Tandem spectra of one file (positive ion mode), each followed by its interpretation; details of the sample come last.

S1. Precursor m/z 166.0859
weak (<5%): 77.0377	93.0687 [C7H9+ from *Cc1ccccc1]	102.0447	118.0647	119.0713
medium (5-20%): 91.0551	104.0572	121.0824
very strong (>50%): 103.0542 [C8H7+ (loss of CH5NO2)]	120.0805 [C8H10N+ phenylalanine immonium]
Call: [M+H]+, C9H11NO2, NC(Cc1ccccc1)C(=O)O, Phenylalanine [level 2]. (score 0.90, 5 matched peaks). tR 0.4 min.

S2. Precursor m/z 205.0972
medium (5-20%): 130.0643 [C9H8N+ indolylmethyl (quinolinium)]
strong (20-50%): 115.0532 [C9H7+ (loss of C2H6N2O2)]	132.0807 [C9H10N+ from *Cc1c[nH]c2ccccc12]	142.0636	144.0788	159.0892	170.0595 [C11H8NO+ (loss of H2O + NH3)]
very strong (>50%): 118.0651 [C8H8N+ from *c1c[nH]c2ccccc12]	143.0722 [C10H9N+•]	146.0591 [C9H8NO+ (loss of C2H5NO)]
Call: Neutral formula C11H12N2O2 ([M+H]+); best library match Tryptophan, SMILES c12ccccc1[nH]cc2CC(N)C(=O)O. tR 0.8 min.

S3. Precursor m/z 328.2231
medium (5-20%): 86.0949	110.0719 [C5H8N3+]	311.1967 [C16H27N2O4+ (loss of NH3)]
strong (20-50%): 100.0750 [C5H10NO+]	168.1404	196.1329 [C11H18NO2+ (loss of C5H12N2O2)]	214.1624
very strong (>50%): 116.0703 [C5H10NO2+]	167.1552	213.1595 [C11H21N2O2+ (loss of C5H9NO2)]
Call: C16H30N3O4+; most likely C16H29N3O4 as [M+H]+. No structure assigned. Class: Carboxylic acids and derivatives. Estimated probability 0.96. tR 2.7 min.
Ranked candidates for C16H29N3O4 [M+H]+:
Val-Leu-Pro, CC(C)CC(NC(=O)C(N)C(C)C)C(=O)N1CCCC1C(=O)O: 0.06
Val-Ile-Pro, CCC(C)C(NC(=O)C(N)C(C)C)C(=O)N1CCCC1C(=O)O: 0.04
something else: 0.90

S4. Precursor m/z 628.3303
medium (5-20%): 187.0739 [C10H9N3O+•]	197.1292	243.1336 [C11H19N2O4+]	256.1302 [C12H14N7+]	285.1270	416.2207
strong (20-50%): 155.0802	186.1240 [C8H16N3O2+]
very strong (>50%): 284.1234 [C12H18N3O5+]	415.2188 [C18H31N4O7+]
Call: C27H46N7O10+; most likely C27H45N7O10 as [M+H]+. No structure assigned. Estimated probability 0.98. tR 2.9 min.
Ranked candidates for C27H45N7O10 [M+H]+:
CCC(C)C(NC(=O)C(CCC(=O)O)NC(=O)CNC(=O)C1CCCN1C(=O)C(NC(=O)C(N)CC(N)=O)C(C)C)C(=O)O (in silico): 0.08
CC(C)CC(NC(=O)C(CCC(=O)O)NC(=O)CNC(=O)C1CCCN1C(=O)C(NC(=O)C(N)CC(N)=O)C(C)C)C(=O)O (in silico): 0.03
something else: 0.89

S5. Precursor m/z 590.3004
medium (5-20%): 116.0692	155.1178 [C8H15N2O+]	214.1276	215.1311	217.1358 [C10H21N2OS+]	231.1152 [C10H19N2O2S+]	245.1253	360.1855
strong (20-50%): 203.1209 [C9H19N2OS+]
very strong (>50%): 213.1234 [C10H17N2O3+]
Call: C29H44N5O6S+; most likely C29H43N5O6S as [M+H]+. No structure assigned. Class: Polypeptides. Estimated probability 0.95. tR 3.8 min.
Ranked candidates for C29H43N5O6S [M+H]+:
CSCCC(NC(=O)C(N)C(C)C)C(=O)NC(Cc1ccccc1)C(=O)N1CCCC1C(=O)N1CCCC1C(=O)O (in silico): 0.20
something else: 0.80

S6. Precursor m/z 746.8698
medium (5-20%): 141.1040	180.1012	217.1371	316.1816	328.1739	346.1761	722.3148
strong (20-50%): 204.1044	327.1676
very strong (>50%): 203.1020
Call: Not annotated. tR 4.2 min.

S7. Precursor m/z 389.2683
strong (20-50%): 145.1003 [C11H13+]	157.1005 [C12H13+]	159.1169 [C12H15+]	185.1318 [C14H17+]	197.1334	211.1491	225.1632 [C17H21+ (loss of C7H16O4)]	335.2369 [C24H31O+ (loss of 3 H2O)]	371.2578 [C24H35O3+ (loss of H2O)]
very strong (>50%): 353.2489
Call: 3alpha,6beta,7beta,12alpha-Tetrahydroxy-5beta-cholan-24-oic Acid, C24H40O6, [M+H-2H2O]+, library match (level 2). SMILES CC(CCC(=O)O)C1CCC2C3C(O)C(O)C4CC(O)CCC4(C)C3CC(O)C12C Alternative with the same formula: 1beta-Hydroxycholic acid (CC(CCC(=O)O)C1CCC2C3C(O)CC4CC(O)CC(O)C4(C)C3CC(O)C12C). tR 4.3 min.

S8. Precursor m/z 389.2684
strong (20-50%): 145.1015 [C11H13+]	147.1162 [C11H15+]	157.1022	159.1166 [C12H15+]	197.1318 [C15H17+ (loss of C9H20O4)]	209.1319 [C16H17+ (loss of C8H20O4)]	211.1486	335.2370 [C24H31O+ (loss of 3 H2O)]
very strong (>50%): 353.2477 [C24H33O2+ (loss of 2 H2O)]	371.2563 [C24H35O3+ (loss of H2O)]
Call: Composition C24H37O4+; not identified further. Estimated probability 1.00. tR 4.5 min.

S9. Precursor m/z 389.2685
medium (5-20%): 289.1781 [C18H25O3+ (loss of C6H12O)]	355.2625
strong (20-50%): 145.1018 [C11H13+]	171.1149	185.1328 [C14H17+]	199.1471 [C15H19+ (loss of C9H18O4)]	211.1465	213.1638 [C16H21+ (loss of C8H16O4)]
very strong (>50%): 353.2491	371.2579 [C24H35O3+ (loss of H2O)]
Call: C24H37O4+; most likely C24H36O4 as [M+H]+. No structure assigned. Estimated probability 0.94. tR 4.6 min.

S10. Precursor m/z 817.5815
weak (<5%): 159.1166 [C12H15+]	338.2560	343.2621	357.2691	391.2837
medium (5-20%): 337.2523 [C24H33O+]	374.2768
strong (20-50%): 356.2662
very strong (>50%): 355.2627 [C24H35O2+]	373.2732 [C24H37O3+]
Call: Composition C48H81O10+; not identified further. Class: Steroids and steroid derivatives. Estimated probability 1.00. tR 4.8 min.
Ranked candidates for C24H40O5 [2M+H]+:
cholic acid, CC(CCC(=O)O)C1CCC2C3C(O)CC4CC(O)CCC4(C)C3CC(O)C12C: 0.30
something else: 0.70

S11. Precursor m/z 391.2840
medium (5-20%): 135.1157 [C10H15+]	173.1318 [C13H17+]
strong (20-50%): 133.1001 [C10H13+]	147.1163 [C11H15+]	159.1165 [C12H15+]	161.1322 [C12H17+]	199.1477 [C15H19+ (loss of C9H20O4)]	213.1635 [C16H21+ (loss of C8H18O4)]	356.2659
very strong (>50%): 355.2633 [C24H35O2+ (loss of 2 H2O)]
Call: Composition C24H39O4+; not identified further. Estimated probability 1.00. tR 4.8 min.

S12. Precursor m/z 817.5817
weak (<5%): 159.1164 [C12H15+]	313.2163	319.2422	338.2557	357.2688
medium (5-20%): 337.2519 [C24H33O+]	374.2766
strong (20-50%): 356.2659
very strong (>50%): 355.2626 [C24H35O2+]	373.2731 [C24H37O3+]
Call: Composition C48H81O10+; not identified further. Class: Steroids and steroid derivatives. Estimated probability 1.00. tR 4.8 min.
Ranked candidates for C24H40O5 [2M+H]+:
cholic acid, CC(CCC(=O)O)C1CCC2C3C(O)CC4CC(O)CCC4(C)C3CC(O)C12C: 0.30
something else: 0.70

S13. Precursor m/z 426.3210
medium (5-20%): 135.1150	161.1321 [C12H17+]	177.1279 [C12H17O+]	195.1385	338.2558	373.2752
strong (20-50%): 159.1167 [C12H15+]	337.2523 [C24H33O+ (loss of H11NO4)]	356.2655
very strong (>50%): 355.2615 [C24H35O2+ (loss of H9NO3)]
Call: cholic acid, CC(CCC(=O)O)C1CCC2C3C(O)CC4CC(O)CCC4(C)C3CC(O)C12C or a close isomer (C24H40O5, [M+NH4]+). Class: Steroids and steroid derivatives. Estimated probability 0.94. tR 4.9 min.
Ranked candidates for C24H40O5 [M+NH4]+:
cholic acid, CC(CCC(=O)O)C1CCC2C3C(O)CC4CC(O)CCC4(C)C3CC(O)C12C: 0.43
Muricholic acid, CC(CCC(=O)O)C1CCC2C3C(O)C(O)C4CC(O)CCC4(C)C3CCC12C: 0.10
CC(CCC(=O)O)C1C(O)CC2C3C(O)CC4CCCCC4(C)C3CC(O)C21C: 0.07
CC(CCC(=O)O)C1CC(O)C2C3CCC4CC(O)CCC4(C)C3C(O)CC12C: 0.05
1,3,12-Trihydroxycholan-24-oic acid, CC(CCC(=O)O)C1CCC2C3CCC4CC(O)CC(O)C4(C)C3CC(O)C12C: 0.04
something else: 0.31

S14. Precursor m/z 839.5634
weak (<5%): 433.2823	449.2852 [C24H42NaO6+]	465.2518
medium (5-20%): 355.2644	356.2672	373.2741 [C24H37O3+]	429.2603 [C24H38NaO5+]	632.4094
strong (20-50%): 432.2798
very strong (>50%): 431.2762 [C24H40NaO5+]
Call: Composition C48H80NaO10+; not identified further. Estimated probability 1.00. tR 4.9 min.

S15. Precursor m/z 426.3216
medium (5-20%): 161.1321 [C12H17+]	173.1301	199.1469 [C15H19+]	353.2452
strong (20-50%): 147.1165 [C11H15+]	159.1151	337.2532	356.2679	373.2744
very strong (>50%): 355.2621 [C24H35O2+ (loss of H9NO3)]
Call: cholic acid, CC(CCC(=O)O)C1CCC2C3C(O)CC4CC(O)CCC4(C)C3CC(O)C12C or a close isomer (C24H40O5, [M+NH4]+). Estimated probability 0.95. tR 5.0 min.
Ranked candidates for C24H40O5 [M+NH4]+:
cholic acid, CC(CCC(=O)O)C1CCC2C3C(O)CC4CC(O)CCC4(C)C3CC(O)C12C: 0.43
Muricholic acid, CC(CCC(=O)O)C1CCC2C3C(O)C(O)C4CC(O)CCC4(C)C3CCC12C: 0.10
CC(CCC(=O)O)C1C(O)CC2C3C(O)CC4CCCCC4(C)C3CC(O)C21C: 0.07
CC(CCC(=O)O)C1CC(O)C2C3CCC4CC(O)CCC4(C)C3C(O)CC12C: 0.05
1,3,12-Trihydroxycholan-24-oic acid, CC(CCC(=O)O)C1CCC2C3CCC4CC(O)CC(O)C4(C)C3CC(O)C12C: 0.04
something else: 0.31

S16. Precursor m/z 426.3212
medium (5-20%): 147.1156 [C11H15+]	161.1314 [C12H17+]	173.1317 [C13H17+]	177.1282	199.1475 [C15H19+]	373.2738 [C24H37O3+ (loss of 2 H2O + NH3)]
strong (20-50%): 159.1167 [C12H15+]	337.2523 [C24H33O+ (loss of H11NO4)]	356.2653
very strong (>50%): 355.2624 [C24H35O2+ (loss of H9NO3)]
Call: [M+NH4]+ of C24H40O5. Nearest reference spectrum cholic acid, CC(CCC(=O)O)C1CCC2C3C(O)CC4CC(O)CCC4(C)C3CC(O)C12C; the fit is partial, so an isomer is as likely. tR 5.0 min.

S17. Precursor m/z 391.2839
strong (20-50%): 133.1006 [C10H13+]	145.1005 [C11H13+]	147.1166 [C11H15+]	161.1318 [C12H17+]	173.1317 [C13H17+]	199.1481 [C15H19+ (loss of C9H20O4)]	213.1629 [C16H21+ (loss of C8H18O4)]	337.2519 [C24H33O+ (loss of 3 H2O)]
very strong (>50%): 159.1164 [C12H15+]	355.2627 [C24H35O2+ (loss of 2 H2O)]
Call: Composition C24H39O4+; not identified further. Estimated probability 1.00. tR 5.0 min.

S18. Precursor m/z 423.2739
strong (20-50%): 133.1011 [C10H13+]	145.1008 [C11H13+]	147.1148	159.1166 [C12H15+]	177.1272	199.1473 [C15H19+]	298.1313	351.2314 [C24H31O2+ (loss of H8O4)]
very strong (>50%): 341.2456 [C23H33O2+ (loss of CH6O4)]	405.2637 [C24H37O5+ (loss of H2O)]
Call: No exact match. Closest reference: 12-Ketolithocholic acid, CC(CCC(=O)O)C1CCC2C3CCC4CC(O)CCC4(C)C3CC(=O)C12C ([M+H]+ 391.2843), shifted by +31.9898 (+O2). 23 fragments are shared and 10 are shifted. Formula C24H38O6, [M+H]+. The scaffold is a hypothesis. tR 5.1 min.

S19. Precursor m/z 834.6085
weak (<5%): 337.2505	429.2592
medium (5-20%): 391.2836 [C24H39O4+]	426.3190 [C24H44NO5+]	427.3236	431.2747
strong (20-50%): 356.2670	374.2764
very strong (>50%): 355.2632 [C24H35O2+]	373.2739 [C24H37O3+]
Call: Composition C48H84NO10+; not identified further. Estimated probability 0.97. tR 5.2 min.

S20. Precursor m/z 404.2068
weak (<5%): 103.0536	119.0495 [C8H7O+]	147.0658 [C6H11O4+]
medium (5-20%): 93.0695 [C7H9+]	106.0725	111.0439 [C6H7O2+]	122.0663	129.0543 [C6H9O3+]
very strong (>50%): 105.0696 [C8H9+]	121.0641 [C8H9O+]
Call: C22H30NO6+; most likely C22H26O6 as [M+NH4]+. No structure assigned. Estimated probability 0.99. tR 5.3 min.
Ranked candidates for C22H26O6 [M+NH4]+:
Cc1ccc(C2OC3COC(c4ccc(C)cc4)OC3C(C(O)CO)O2)cc1: 0.46
Cc1ccc(C2OCC(C(O)C(O)C3COC(c4ccc(C)cc4)O3)O2)cc1: 0.08
Cc1ccccc1C1OC2COC(c3ccccc3C)OC2C(C(O)CO)O1: 0.05
Cc1ccc(C2OCC(C3OC(c4ccc(C)cc4)OC3C(O)CO)O2)cc1: 0.05
something else: 0.36

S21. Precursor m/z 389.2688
strong (20-50%): 95.0853 [C7H11+]	121.1004 [C9H13+]	133.1004 [C10H13+]	135.1189	159.1171 [C12H15+]	335.2382	355.2622
very strong (>50%): 105.0700 [C8H9+]	211.1491	353.2476 [C24H33O2+ (loss of 2 H2O)]
Call: Composition C24H37O4+; not identified further. Class: Steroids and steroid derivatives. Estimated probability 0.99. tR 5.5 min.

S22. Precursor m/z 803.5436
weak (<5%): 355.2635	373.2739	411.1698	411.2516
medium (5-20%): 409.1620 [C22H26NaO6+]	410.1655	415.2784
strong (20-50%): 414.2681
very strong (>50%): 413.2659 [C24H38NaO4+]
Call: Composition C48H76NaO8+; not identified further. Estimated probability 1.00. tR 5.5 min.

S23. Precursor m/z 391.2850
strong (20-50%): 105.0702 [C8H9+]	133.1015 [C10H13+]	145.1002 [C11H13+]	147.1165 [C11H15+]	161.1311	173.1335	199.1463	373.2745
very strong (>50%): 159.1170 [C12H15+]	355.2627 [C24H35O2+ (loss of 2 H2O)]
Call: C24H39O4+; most likely C24H38O4 as [M+H]+. No structure assigned. Estimated probability 0.79. tR 5.5 min.
Ranked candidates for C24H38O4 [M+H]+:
CC(CCC(=O)O)C1CCC2C3CC(=O)C4CC(O)CCC4(C)C3CCC12C: 0.09
3beta,7beta-Dihydroxychol-5-en-24-oic Acid, CC(CCC(=O)O)C1CCC2C3C(O)C=C4CC(O)CCC4(C)C3CCC12C: 0.05
something else: 0.86

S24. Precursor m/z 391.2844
medium (5-20%): 149.1322 [C11H17+]	213.1639 [C16H21+ (loss of C8H18O4)]	310.2600	337.2527 [C24H33O+ (loss of 3 H2O)]
strong (20-50%): 199.1480 [C15H19+ (loss of C9H20O4)]	201.1631 [C15H21+ (loss of C9H18O4)]	215.1790 [C16H23+ (loss of C8H16O4)]	355.2636 [C24H35O2+ (loss of 2 H2O)]
very strong (>50%): 145.1008 [C11H13+]	309.2575 [C23H33+ (loss of CH6O4)]
Call: C24H38O4, seen as [M+H]+. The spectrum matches 12-Ketolithocholic acid, CC(CCC(=O)O)C1CCC2C3CCC4CC(O)CCC4(C)C3CC(=O)C12C (MSI level 2). tR 5.7 min.

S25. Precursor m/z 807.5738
weak (<5%): 358.2824	417.2878	608.4205
medium (5-20%): 357.2782 [C24H37O2+]	414.2690	434.2956
strong (20-50%): 413.2657 [C24H38NaO4+]	416.2852	433.2921 [C24H42NaO5+]
very strong (>50%): 415.2815 [C24H40NaO4+]
Call: Composition C48H80NaO8+; not identified further. Estimated probability 1.00. tR 6.0 min.

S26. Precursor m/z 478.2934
medium (5-20%): 95.0837	149.0960 [C10H13O+]	215.1794 [C16H23+]	245.2256 [C18H29+]	306.2783 [C20H36NO+ (loss of C3H9O6P)]	307.2830	335.2600
strong (20-50%): 109.1025	338.2746
very strong (>50%): 337.2717 [C21H37O3+ (loss of C2H8NO4P)]
Call: lysophosphatidylethanolamine; LPE 18:2; C23H44NO7P; [M+H]+. tR 6.2 min.

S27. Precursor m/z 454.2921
medium (5-20%): 123.0817	135.1153	183.1048	213.1258	219.1776	257.2481	282.2823	314.2832	409.8554
very strong (>50%): 313.2728 [C19H37O3+ (loss of C2H8NO4P)]
Call: [M+H]+ of LPE 16:0, C21H44NO7P (rule-based lipid annotation). The spectrum gives chain length, not branching or attachment site. tR 6.4 min.

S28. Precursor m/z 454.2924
weak (<5%): 109.0991	123.1165	155.0098	239.2343	315.2813	393.2390
medium (5-20%): 283.2804
strong (20-50%): 282.2784 [C18H36NO+ (loss of C3H9O6P)]	314.2768
very strong (>50%): 313.2737 [C19H37O3+ (loss of C2H8NO4P)]
Call: Fragments are those of a lysophosphatidylethanolamine. Mass fits LPE 16:0, C21H44NO7P, as [M+H]+. tR 6.4 min.

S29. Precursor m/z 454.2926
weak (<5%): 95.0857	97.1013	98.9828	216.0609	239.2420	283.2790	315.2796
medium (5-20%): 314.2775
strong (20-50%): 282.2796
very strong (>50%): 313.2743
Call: Level 3: LPE 16:0 | C21H44NO7P | [M+H]+. tR 6.5 min.

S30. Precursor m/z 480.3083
medium (5-20%): 111.1026	137.0965 [C9H13O+]	151.0745 [C9H11O2+]	163.1520	265.2477	308.2926	337.2808	338.2719	340.2902
very strong (>50%): 339.2881 [C21H39O3+ (loss of C2H8NO4P)]
Call: Fragments are those of a lysophosphatidylethanolamine. Mass fits LPE 18:1, C23H46NO7P, as [M+H]+. Double-bond position and branching are not determined. tR 6.5 min.

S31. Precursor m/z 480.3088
weak (<5%): 95.0855 [C7H11+]	111.1164	124.0156	155.0098 [C3H8O5P+]	165.0935	265.2514 [C18H33O+]
medium (5-20%): 309.2981
strong (20-50%): 308.2959	340.2934
very strong (>50%): 339.2900
Call: [M+H]+ of LPE 18:1, C23H46NO7P (rule-based lipid annotation). Double-bond position and branching are not determined. tR 6.6 min.

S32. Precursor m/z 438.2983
weak (<5%): 140.0662	268.2894	285.3002	420.2934	421.2900
medium (5-20%): 155.0080	267.2867	438.2973 [precursor]
strong (20-50%): 284.2943 [C18H38NO+ (loss of C3H7O5P)]
very strong (>50%): 266.2834 [C18H36N+ (loss of C3H9O6P)]
Call: C21H45NO6P+; most likely C21H44NO6P as [M+H]+. No structure assigned. Estimated probability 0.98. tR 6.6 min.

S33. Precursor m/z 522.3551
weak (<5%): 105.1095	124.9978	258.1105	339.2877 [C21H39O3+ (loss of C5H14NO4P)]	467.2100	504.3466
medium (5-20%): 104.1064 [C5H14NO+]	185.0756	522.3557 [precursor]
very strong (>50%): 184.0729 [C5H15NO4P+]
Call: Level 3: LPC 18:1 | C26H52NO7P | [M+H]+. tR 6.7 min.

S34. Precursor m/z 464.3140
weak (<5%): 98.9793	446.3026 [C23H45NO5P+ (loss of H2O)]
medium (5-20%): 145.1012 [C11H13+]	155.0097 [C3H8O5P+]	311.3120	390.2726	464.3127 [precursor]
strong (20-50%): 293.3022	310.3085 [C20H40NO+ (loss of C3H7O5P)]
very strong (>50%): 292.2989 [C20H38N+ (loss of C3H9O6P)]
Call: C23H47NO6P+; most likely C23H46NO6P as [M+H]+. No structure assigned. Estimated probability 0.95. tR 6.8 min.
Ranked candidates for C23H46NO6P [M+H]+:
CCCCCC=CCC=CCCCCCCCCNCCOP(=O)(O)OCC(O)CO (in silico): 0.14
something else: 0.86

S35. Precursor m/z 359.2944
strong (20-50%): 95.0851 [C7H11+]	133.1006 [C10H13+]	195.1367 [C12H19O2+ (loss of C12H20)]	359.2938 [precursor]
very strong (>50%): 107.0851 [C8H11+]	109.1012 [C8H13+]	121.1006 [C9H13+]	135.1164 [C10H15+]	149.1322 [C11H17+]	163.1474 [C12H19+ (loss of C12H20O2)]
Call: Composition C24H39O2+; not identified further. Estimated probability 1.00. tR 6.9 min.

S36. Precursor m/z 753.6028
medium (5-20%): 149.1322 [C11H17+]	163.1480 [C12H19+]	177.1630 [C13H21+]	195.1368 [C12H19O2+]	209.1530 [C13H21O2+]	249.1850 [C16H25O2+]	323.2712	341.2819 [C24H37O+]
strong (20-50%): 360.2983
very strong (>50%): 359.2941 [C24H39O2+]
Call: Composition C48H81O6+; not identified further. Estimated probability 1.00. tR 6.9 min.

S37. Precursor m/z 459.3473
medium (5-20%): 137.0936	149.0960 [C10H13O+]	163.1122 [C11H15O+]	177.0902 [C11H13O2+]	191.1052 [C12H15O2+]	203.1071 [C13H15O2+]	205.1238	441.3409	457.3533
very strong (>50%): 165.0909 [C10H13O2+]
Call: Composition C29H47O4+; not identified further. Estimated probability 1.00. tR 7.9 min.
Ranked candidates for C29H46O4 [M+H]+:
CC(=CCCC(C)CCCC(C)CCCC1(C)CCc2c(C)c(O)c(C)c(C)c2O1)C(=O)O (in silico): 0.14
Cc1c(C)c2c(c(C=O)c1O)CCC(C)(C(=O)CCC(C)CCCC(C)CCCC(C)C)O2: 0.10
something else: 0.76

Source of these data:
Source: Mus musculus
Instrument: impact
Study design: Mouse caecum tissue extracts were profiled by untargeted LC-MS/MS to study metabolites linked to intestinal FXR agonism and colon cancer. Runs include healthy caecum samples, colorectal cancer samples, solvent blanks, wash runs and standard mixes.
This injection: method: C18 RP-UHPLC, Bruker Maxis Impact, positive ESI; health: healthy; extract: methanol-water (1:1); material: caecum tissue
Data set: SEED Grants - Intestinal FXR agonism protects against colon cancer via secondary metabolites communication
